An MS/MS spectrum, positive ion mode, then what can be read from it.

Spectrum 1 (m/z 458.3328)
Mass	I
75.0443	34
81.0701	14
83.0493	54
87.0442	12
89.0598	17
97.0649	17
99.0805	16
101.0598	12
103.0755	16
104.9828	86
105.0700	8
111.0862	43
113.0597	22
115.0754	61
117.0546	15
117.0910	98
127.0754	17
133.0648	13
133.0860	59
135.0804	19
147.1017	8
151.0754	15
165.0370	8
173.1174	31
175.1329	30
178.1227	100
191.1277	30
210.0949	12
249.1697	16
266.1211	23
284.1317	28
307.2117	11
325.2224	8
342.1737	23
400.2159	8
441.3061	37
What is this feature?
Ion formula C21H48NO9+; adduct and structure open. Observed at 353 s.
Fragment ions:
75.0443: C3H7O2+
81.0701: C6H9+
83.0493: C5H7O+
87.0442: C4H7O2+
89.0598: C4H9O2+
97.0649: C6H9O+
99.0805: C6H11O+
101.0598: C5H9O2+
103.0755: C5H11O2+
104.9828: C2HO5+
105.0700: C8H9+
113.0597: C6H9O2+
115.0754: C6H11O2+
117.0546: C5H9O3+
117.0910: C6H13O2+
127.0754: C7H11O2+
133.0648: C9H9O+
133.0860: C6H13O3+
135.0804: C9H11O+
147.1017: C7H15O3+
151.0754: C9H11O2+
173.1174: C9H17O3+
175.1329: C9H19O3+
178.1227: C11H16NO+
191.1277: C9H19O4+
249.1697: C12H25O5+
325.2224: C15H33O7+
441.3061: C21H45O9+ loss of NH3

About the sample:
Source given for the study: environmental samples
Instrument: Q Exactive
Preparation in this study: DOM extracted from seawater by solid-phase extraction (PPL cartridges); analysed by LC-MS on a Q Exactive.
Extract: solid-phase extraction (PPL)
Material: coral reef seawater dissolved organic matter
Method: Q Exactive LC-MS
Setting: coral reef
Study: DOM - Curacao Coral Reef
Tags: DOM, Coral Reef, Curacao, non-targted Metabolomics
